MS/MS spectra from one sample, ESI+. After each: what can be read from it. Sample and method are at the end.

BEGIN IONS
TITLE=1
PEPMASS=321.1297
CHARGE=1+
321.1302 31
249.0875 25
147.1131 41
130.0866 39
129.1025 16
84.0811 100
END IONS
Ion C12H21N2O8+, likely [M+H]+ of C12H20N2O8; structure open. Likely class: Carboxylic acids and derivatives. Confidence 0.99. RT = 89 s.
Annotated peaks: m/z 84.0811 C5H10N+ | m/z 129.1025 C6H13N2O+ | m/z 130.0866 C6H12NO2+ | m/z 147.1131 C6H15N2O2+ | m/z 249.0875 C12H13N2O4+ loss of H8O4 | m/z 321.1302 precursor
Chance of each structure for C12H20N2O8 [M+H]+: 0.07 NCCCCC(NC(=O)C(O)(CC(=O)O)CC(=O)O)C(=O)O (in silico) | 0.05 NCCCCC(NC(=O)CC(O)(CC(=O)O)C(=O)O)C(=O)O (in silico) | 0.05 NC(CCCCNC(=O)C(O)(CC(=O)O)CC(=O)O)C(=O)O | 0.83 something else

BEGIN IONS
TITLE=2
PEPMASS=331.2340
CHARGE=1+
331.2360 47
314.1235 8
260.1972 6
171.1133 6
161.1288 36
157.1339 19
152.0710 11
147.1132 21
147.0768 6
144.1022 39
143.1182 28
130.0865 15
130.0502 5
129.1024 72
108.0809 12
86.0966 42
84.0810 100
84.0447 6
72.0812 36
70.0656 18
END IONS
Ion C15H31N4O4+, likely [M+H]+ of C15H30N4O4; structure open. Confidence 0.99. RT = 72 s.
Annotated peaks: m/z 70.0656 C4H8N+ | m/z 72.0812 C4H10N+ | m/z 84.0447 C4H6NO+ | m/z 84.0810 C5H10N+ | m/z 86.0966 C5H12N+ | m/z 108.0809 C7H10N+ | m/z 129.1024 C6H13N2O+ | m/z 130.0502 C5H8NO3+ | m/z 130.0865 C6H12NO2+ | m/z 143.1182 C7H15N2O+ | m/z 144.1022 C7H14NO2+ | m/z 147.0768 C5H11N2O3+ | m/z 147.1132 C6H15N2O2+ | m/z 152.0710 C8H10NO2+ | m/z 157.1339 C8H17N2O+ | m/z 161.1288 C7H17N2O2+ | m/z 171.1133 C8H15N2O2+ | m/z 260.1972 C12H26N3O3+ loss of C3H5NO | m/z 331.2360 precursor

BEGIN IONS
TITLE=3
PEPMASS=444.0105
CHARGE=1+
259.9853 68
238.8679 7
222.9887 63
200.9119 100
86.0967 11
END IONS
No confident match or formula. RT = 66 s

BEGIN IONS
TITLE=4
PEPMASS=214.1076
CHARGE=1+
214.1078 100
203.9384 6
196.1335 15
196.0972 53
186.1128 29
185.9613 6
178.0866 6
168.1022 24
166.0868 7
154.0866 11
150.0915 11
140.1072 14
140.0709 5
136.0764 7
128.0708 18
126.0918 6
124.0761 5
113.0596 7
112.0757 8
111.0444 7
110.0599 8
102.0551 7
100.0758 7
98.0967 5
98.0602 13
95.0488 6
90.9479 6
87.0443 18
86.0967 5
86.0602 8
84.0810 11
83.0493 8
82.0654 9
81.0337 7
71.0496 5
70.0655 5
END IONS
The ion is C10H16NO4+. Confidence 1.00. RT = 40 s.
Annotated peaks: m/z 70.0655 C4H8N+ | m/z 71.0496 C4H7O+ | m/z 81.0337 C5H5O+ | m/z 82.0654 C5H8N+ | m/z 83.0493 C5H7O+ | m/z 84.0810 C5H10N+ | m/z 86.0602 C4H8NO+ | m/z 86.0967 C5H12N+ | m/z 87.0443 C4H7O2+ | m/z 95.0488 C6H7O+ | m/z 98.0602 C5H8NO+ | m/z 98.0967 C6H12N+ | m/z 100.0758 C5H10NO+ | m/z 102.0551 C4H8NO2+ | m/z 110.0599 C6H8NO+ | m/z 111.0444 C6H7O2+ | m/z 112.0757 C6H10NO+ | m/z 113.0596 C6H9O2+ | m/z 124.0761 C7H10NO+ loss of C3H6O3 | m/z 126.0918 C7H12NO+ loss of C3H4O3 | m/z 128.0708 C6H10NO2+ loss of C4H6O2 | m/z 136.0764 C8H10NO+ loss of C2H6O3 | m/z 140.0709 C7H10NO2+ loss of C3H6O2 | m/z 140.1072 C8H14NO+ loss of C2H2O3 | m/z 150.0915 C9H12NO+ loss of CH2O2 + H2O | m/z 154.0866 C8H12NO2+ loss of C2H4O2 | m/z 166.0868 C9H12NO2+ loss of CH4O2 | m/z 168.1022 C9H14NO2+ loss of CH2O2 | m/z 178.0866 C10H12NO2+ loss of 2 H2O | m/z 186.1128 C9H16NO3+ loss of CO | m/z 196.0972 C10H14NO3+ loss of H2O | m/z 214.1078 precursor

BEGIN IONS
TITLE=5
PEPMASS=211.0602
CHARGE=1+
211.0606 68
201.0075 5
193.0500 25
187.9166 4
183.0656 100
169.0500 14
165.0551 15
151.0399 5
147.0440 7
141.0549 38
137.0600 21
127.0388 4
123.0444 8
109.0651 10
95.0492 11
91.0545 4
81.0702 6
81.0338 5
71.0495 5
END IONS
The ion is C10H11O5+. Confidence 1.00. RT = 38 s.
Annotated peaks: m/z 71.0495 C4H7O+ | m/z 81.0338 C5H5O+ | m/z 81.0702 C6H9+ | m/z 91.0545 C7H7+ | m/z 95.0492 C6H7O+ | m/z 109.0651 C7H9O+ | m/z 123.0444 C7H7O2+ loss of C3H4O3 | m/z 127.0388 C6H7O3+ loss of C4H4O2 | m/z 137.0600 C8H9O2+ loss of C2H2O3 | m/z 141.0549 C7H9O3+ loss of C3H2O2 | m/z 147.0440 C9H7O2+ loss of CH2O2 + H2O | m/z 151.0399 C8H7O3+ loss of C2H4O2 | m/z 165.0551 C9H9O3+ loss of CH2O2 | m/z 169.0500 C8H9O4+ loss of C2H2O | m/z 183.0656 C9H11O4+ loss of CO | m/z 193.0500 C10H9O4+ loss of H2O | m/z 211.0606 precursor

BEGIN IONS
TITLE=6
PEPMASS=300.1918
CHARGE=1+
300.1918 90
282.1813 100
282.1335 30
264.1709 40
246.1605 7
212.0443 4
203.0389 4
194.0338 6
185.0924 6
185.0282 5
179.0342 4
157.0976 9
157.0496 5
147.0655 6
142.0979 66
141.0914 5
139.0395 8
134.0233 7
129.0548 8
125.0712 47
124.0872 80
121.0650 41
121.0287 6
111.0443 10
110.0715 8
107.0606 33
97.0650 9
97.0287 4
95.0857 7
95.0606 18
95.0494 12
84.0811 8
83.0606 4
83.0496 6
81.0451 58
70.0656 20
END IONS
The ion is C14H26N3O4+. Another ion of the same compound would help confirm this. Confidence 0.93. RT = 105 s.
Annotated peaks: m/z 70.0656 C4H8N+ | m/z 81.0451 C4H5N2+ | m/z 83.0606 C4H7N2+ | m/z 84.0811 C5H10N+ | m/z 95.0494 C6H7O+ | m/z 95.0606 C5H7N2+ | m/z 95.0857 C7H11+ | m/z 97.0287 C5H5O2+ | m/z 97.0650 C6H9O+ | m/z 107.0606 C6H7N2+ | m/z 110.0715 C5H8N3+ | m/z 111.0443 C6H7O2+ | m/z 121.0287 C7H5O2+ | m/z 121.0650 C8H9O+ | m/z 124.0872 C6H10N3+ | m/z 125.0712 C6H9N2O+ | m/z 129.0548 C6H9O3+ | m/z 134.0233 C7H4NO2+ | m/z 139.0395 C7H7O3+ | m/z 141.0914 C8H13O2+ | m/z 142.0979 C6H12N3O+ | m/z 147.0655 C6H11O4+ | m/z 157.0496 C7H9O4+ | m/z 157.0976 C7H13N2O2+ | m/z 185.0924 C8H13N2O3+ | m/z 246.1605 C14H20N3O+ loss of 3 H2O | m/z 264.1709 C14H22N3O2+ loss of 2 H2O | m/z 282.1813 C14H24N3O3+ loss of H2O | m/z 300.1918 precursor

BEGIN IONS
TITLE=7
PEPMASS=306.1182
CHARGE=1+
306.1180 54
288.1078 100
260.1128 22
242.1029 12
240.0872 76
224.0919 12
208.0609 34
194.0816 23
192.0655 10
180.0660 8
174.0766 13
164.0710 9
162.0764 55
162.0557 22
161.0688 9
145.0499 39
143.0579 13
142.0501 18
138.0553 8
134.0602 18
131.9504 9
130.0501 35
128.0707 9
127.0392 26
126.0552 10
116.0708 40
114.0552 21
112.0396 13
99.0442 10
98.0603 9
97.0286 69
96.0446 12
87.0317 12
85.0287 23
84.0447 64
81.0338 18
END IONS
The ion is C12H20NO8+. Confidence 0.99. RT = 100 s.
Annotated peaks: m/z 81.0338 C5H5O+ | m/z 84.0447 C4H6NO+ | m/z 85.0287 C4H5O2+ | m/z 96.0446 C5H6NO+ | m/z 97.0286 C5H5O2+ | m/z 98.0603 C5H8NO+ | m/z 99.0442 C5H7O2+ | m/z 112.0396 C5H6NO2+ | m/z 114.0552 C5H8NO2+ | m/z 116.0708 C5H10NO2+ | m/z 126.0552 C6H8NO2+ | m/z 127.0392 C6H7O3+ | m/z 128.0707 C6H10NO2+ | m/z 130.0501 C5H8NO3+ | m/z 134.0602 C8H8NO+ | m/z 138.0553 C7H8NO2+ | m/z 142.0501 C6H8NO3+ | m/z 145.0499 C6H9O4+ | m/z 162.0557 C9H8NO2+ | m/z 162.0764 C6H12NO4+ | m/z 164.0710 C9H10NO2+ | m/z 174.0766 C7H12NO4+ | m/z 180.0660 C9H10NO3+ | m/z 192.0655 C10H10NO3+ | m/z 194.0816 C10H12NO3+ | m/z 208.0609 C10H10NO4+ loss of C2H10O4 | m/z 224.0919 C11H14NO4+ loss of CH6O4 | m/z 240.0872 C11H14NO5+ loss of CH6O3 | m/z 242.1029 C11H16NO5+ loss of CH2O2 + H2O | m/z 260.1128 C11H18NO6+ loss of CH2O2 | m/z 288.1078 C12H18NO7+ loss of H2O | m/z 306.1180 precursor

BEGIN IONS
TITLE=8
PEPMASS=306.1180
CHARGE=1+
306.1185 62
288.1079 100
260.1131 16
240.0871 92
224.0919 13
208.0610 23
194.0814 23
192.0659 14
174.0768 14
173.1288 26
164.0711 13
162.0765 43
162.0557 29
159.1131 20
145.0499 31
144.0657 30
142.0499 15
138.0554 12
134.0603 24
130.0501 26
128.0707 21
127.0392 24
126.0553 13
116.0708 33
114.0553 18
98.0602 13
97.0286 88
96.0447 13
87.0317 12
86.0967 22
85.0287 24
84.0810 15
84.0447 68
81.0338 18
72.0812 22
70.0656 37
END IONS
The ion is C12H20NO8+. Confidence 0.99. RT = 72 s.
Annotated peaks: m/z 70.0656 C4H8N+ | m/z 72.0812 C4H10N+ | m/z 81.0338 C5H5O+ | m/z 84.0447 C4H6NO+ | m/z 84.0810 C5H10N+ | m/z 85.0287 C4H5O2+ | m/z 86.0967 C5H12N+ | m/z 96.0447 C5H6NO+ | m/z 97.0286 C5H5O2+ | m/z 98.0602 C5H8NO+ | m/z 114.0553 C5H8NO2+ | m/z 116.0708 C5H10NO2+ | m/z 126.0553 C6H8NO2+ | m/z 127.0392 C6H7O3+ | m/z 128.0707 C6H10NO2+ | m/z 130.0501 C5H8NO3+ | m/z 134.0603 C8H8NO+ | m/z 138.0554 C7H8NO2+ | m/z 142.0499 C6H8NO3+ | m/z 144.0657 C6H10NO3+ | m/z 145.0499 C6H9O4+ | m/z 162.0557 C9H8NO2+ | m/z 162.0765 C6H12NO4+ | m/z 164.0711 C9H10NO2+ | m/z 174.0768 C7H12NO4+ | m/z 192.0659 C10H10NO3+ | m/z 194.0814 C10H12NO3+ | m/z 208.0610 C10H10NO4+ loss of C2H10O4 | m/z 224.0919 C11H14NO4+ loss of CH6O4 | m/z 240.0871 C11H14NO5+ loss of CH6O3 | m/z 260.1131 C11H18NO6+ loss of CH2O2 | m/z 288.1079 C12H18NO7+ loss of H2O | m/z 306.1185 precursor

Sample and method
Sample origin: Solanum lycopersicum
MS platform: Q Exactive
Run details: method: Scherzo column, positive ESI, Q Exactive; extract: methanol-water (1:1); material: Locular Tissue
Project: Tomato Endophyte Positive Mode
